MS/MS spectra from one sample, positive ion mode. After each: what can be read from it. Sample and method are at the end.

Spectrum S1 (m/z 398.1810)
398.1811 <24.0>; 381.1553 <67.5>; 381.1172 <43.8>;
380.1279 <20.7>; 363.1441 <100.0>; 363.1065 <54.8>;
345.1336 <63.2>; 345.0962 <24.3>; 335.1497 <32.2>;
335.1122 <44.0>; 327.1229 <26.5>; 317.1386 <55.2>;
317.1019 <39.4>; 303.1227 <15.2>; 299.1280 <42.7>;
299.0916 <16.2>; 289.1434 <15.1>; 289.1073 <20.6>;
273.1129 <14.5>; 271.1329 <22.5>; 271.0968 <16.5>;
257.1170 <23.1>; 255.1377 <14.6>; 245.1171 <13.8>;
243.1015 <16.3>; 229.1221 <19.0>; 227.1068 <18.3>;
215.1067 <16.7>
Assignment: C19H28NO8+; most likely C19H24O8 as [M+NH4]+. No structure assigned. (p = 0.99). RT 246 s.
Fragment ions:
  398.1811 = precursor
  381.1553 = C19H25O8+ loss of NH3
  363.1441 = C19H23O7+ loss of H2O + NH3
  345.1336 = C19H21O6+ loss of 2 H2O + NH3
  335.1497 = C18H23O6+ loss of CH5NO2
  327.1229 = C19H19O5+ loss of H9NO3
  317.1386 = C18H21O5+ loss of CH7NO3
  317.1019 = C17H17O6+ loss of C2H11NO2
  303.1227 = C17H19O5+ loss of C2H9NO3
  299.1280 = C18H19O4+ loss of CH9NO4
  299.0916 = C17H15O5+ loss of C2H13NO3
  289.1434 = C17H21O4+
  289.1073 = C16H17O5+
  273.1129 = C16H17O4+
  271.1329 = C17H19O3+
  271.0968 = C16H15O4+
  257.1170 = C16H17O3+
  245.1171 = C15H17O3+
  229.1221 = C15H17O2+
  215.1067 = C14H15O2+

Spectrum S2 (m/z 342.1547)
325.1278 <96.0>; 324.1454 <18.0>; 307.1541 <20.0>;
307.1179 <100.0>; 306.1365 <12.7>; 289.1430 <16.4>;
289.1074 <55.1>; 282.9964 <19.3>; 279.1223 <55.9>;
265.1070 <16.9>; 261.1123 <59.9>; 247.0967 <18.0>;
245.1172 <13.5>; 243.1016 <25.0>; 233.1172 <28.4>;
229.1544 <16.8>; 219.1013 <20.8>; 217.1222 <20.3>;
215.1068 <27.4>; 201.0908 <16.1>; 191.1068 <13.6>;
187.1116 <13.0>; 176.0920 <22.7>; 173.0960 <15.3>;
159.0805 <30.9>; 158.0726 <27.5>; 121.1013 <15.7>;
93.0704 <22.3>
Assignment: Ion formula C16H24NO7+; adduct and structure open. (p = 1.00). RT 247 s.
Fragment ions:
  324.1454 = C16H22NO6+ loss of H2O
  307.1179 = C16H19O6+ loss of H2O + NH3
  289.1074 = C16H17O5+ loss of 2 H2O + NH3
  265.1070 = C14H17O5+ loss of C2H7NO2
  261.1123 = C15H17O4+ loss of CH7NO3
  247.0967 = C14H15O4+ loss of C2H9NO3
  245.1172 = C15H17O3+ loss of CH7NO4
  243.1016 = C15H15O3+ loss of CH9NO4
  233.1172 = C14H17O3+
  219.1013 = C13H15O3+
  217.1222 = C14H17O2+
  215.1068 = C14H15O2+
  201.0908 = C13H13O2+
  191.1068 = C12H15O2+
  187.1116 = C13H15O+
  176.0920 = C7H14NO4+
  173.0960 = C12H13O+
  159.0805 = C11H11O+
  158.0726 = C11H10O+•
  93.0704 = C7H9+

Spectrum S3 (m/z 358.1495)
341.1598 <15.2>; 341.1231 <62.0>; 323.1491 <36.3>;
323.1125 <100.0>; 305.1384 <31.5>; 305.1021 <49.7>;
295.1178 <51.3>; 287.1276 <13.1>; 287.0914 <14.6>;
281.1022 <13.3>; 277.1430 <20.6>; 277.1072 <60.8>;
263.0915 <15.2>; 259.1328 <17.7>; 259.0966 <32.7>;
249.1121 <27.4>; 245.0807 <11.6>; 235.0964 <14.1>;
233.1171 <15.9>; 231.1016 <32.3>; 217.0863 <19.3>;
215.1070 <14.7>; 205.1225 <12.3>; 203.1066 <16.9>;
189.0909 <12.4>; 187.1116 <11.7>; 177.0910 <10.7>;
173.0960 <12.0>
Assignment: C16H24NO8+; most likely C16H20O8 as [M+NH4]+. No structure assigned. (p = 0.97). RT 247 s.
Fragment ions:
  341.1231 = C16H21O8+ loss of NH3
  323.1125 = C16H19O7+ loss of H2O + NH3
  305.1021 = C16H17O6+ loss of 2 H2O + NH3
  295.1178 = C15H19O6+ loss of CH5NO2
  287.0914 = C16H15O5+ loss of H9NO3
  281.1022 = C14H17O6+ loss of C2H7NO2
  277.1072 = C15H17O5+ loss of CH7NO3
  263.0915 = C14H15O5+ loss of C2H9NO3
  259.0966 = C15H15O4+ loss of CH9NO4
  249.1121 = C14H17O4+
  245.0807 = C14H13O4+
  235.0964 = C13H15O4+
  233.1171 = C14H17O3+
  231.1016 = C14H15O3+
  217.0863 = C13H13O3+
  215.1070 = C14H15O2+
  205.1225 = C13H17O2+
  203.1066 = C13H15O2+
  189.0909 = C12H13O2+
  187.1116 = C13H15O+
  177.0910 = C11H13O2+
  173.0960 = C12H13O+

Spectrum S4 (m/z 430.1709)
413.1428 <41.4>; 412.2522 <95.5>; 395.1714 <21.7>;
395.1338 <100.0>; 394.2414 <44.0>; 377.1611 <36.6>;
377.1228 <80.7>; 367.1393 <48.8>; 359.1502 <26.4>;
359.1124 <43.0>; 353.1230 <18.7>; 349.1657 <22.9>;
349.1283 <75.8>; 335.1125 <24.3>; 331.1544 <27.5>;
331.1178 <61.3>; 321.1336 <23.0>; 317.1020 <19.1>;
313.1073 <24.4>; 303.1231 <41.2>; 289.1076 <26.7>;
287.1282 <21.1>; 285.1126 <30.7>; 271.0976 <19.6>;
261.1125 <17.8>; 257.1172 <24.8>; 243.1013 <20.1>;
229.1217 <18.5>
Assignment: C19H28NO10+; most likely C19H24O10 as [M+NH4]+. No structure assigned. (p = 0.99). RT 247 s.
Fragment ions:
  395.1338 = C19H23O9+ loss of H2O + NH3
  367.1393 = C18H23O8+ loss of CH5NO2
  353.1230 = C17H21O8+ loss of C2H7NO2
  349.1283 = C18H21O7+ loss of CH7NO3
  335.1125 = C17H19O7+ loss of C2H9NO3
  331.1178 = C18H19O6+ loss of CH9NO4
  321.1336 = C17H21O6+
  317.1020 = C17H17O6+
  313.1073 = C18H17O5+
  303.1231 = C17H19O5+
  289.1076 = C16H17O5+
  287.1282 = C17H19O4+
  285.1126 = C17H17O4+
  271.0976 = C16H15O4+
  261.1125 = C15H17O4+
  257.1172 = C16H17O3+

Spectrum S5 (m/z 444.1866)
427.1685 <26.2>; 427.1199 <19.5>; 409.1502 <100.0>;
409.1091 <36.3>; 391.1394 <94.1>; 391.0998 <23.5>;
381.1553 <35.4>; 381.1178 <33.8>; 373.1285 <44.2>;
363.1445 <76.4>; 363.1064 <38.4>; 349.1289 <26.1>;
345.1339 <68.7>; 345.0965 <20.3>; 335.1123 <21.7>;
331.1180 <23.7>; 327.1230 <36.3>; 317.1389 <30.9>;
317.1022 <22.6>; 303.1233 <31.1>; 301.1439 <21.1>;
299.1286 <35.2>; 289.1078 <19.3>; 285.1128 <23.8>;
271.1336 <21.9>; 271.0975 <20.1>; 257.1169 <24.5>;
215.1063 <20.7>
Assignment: C20H30NO10+; most likely C20H26O10 as [M+NH4]+. No structure assigned. (p = 0.99). RT 248 s.
Fragment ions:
  409.1502 = C20H25O9+ loss of H2O + NH3
  391.1394 = C20H23O8+ loss of 2 H2O + NH3
  381.1553 = C19H25O8+ loss of CH5NO2
  373.1285 = C20H21O7+ loss of H9NO3
  363.1445 = C19H23O7+ loss of CH7NO3
  349.1289 = C18H21O7+ loss of C2H9NO3
  345.1339 = C19H21O6+ loss of CH9NO4
  331.1180 = C18H19O6+
  327.1230 = C19H19O5+
  317.1389 = C18H21O5+
  317.1022 = C17H17O6+
  303.1233 = C17H19O5+
  301.1439 = C18H21O4+
  299.1286 = C18H19O4+
  285.1128 = C17H17O4+
  271.1336 = C17H19O3+
  215.1063 = C14H15O2+

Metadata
Source given for the study: environmental samples
Acquired on: Q Exactive
Preparation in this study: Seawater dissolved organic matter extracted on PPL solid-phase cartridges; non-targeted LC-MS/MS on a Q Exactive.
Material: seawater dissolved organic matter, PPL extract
Extract: PPL solid-phase extraction
Setting: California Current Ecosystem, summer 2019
Dataset: Marine Environmental Metabolomics CCE 2019
Tags: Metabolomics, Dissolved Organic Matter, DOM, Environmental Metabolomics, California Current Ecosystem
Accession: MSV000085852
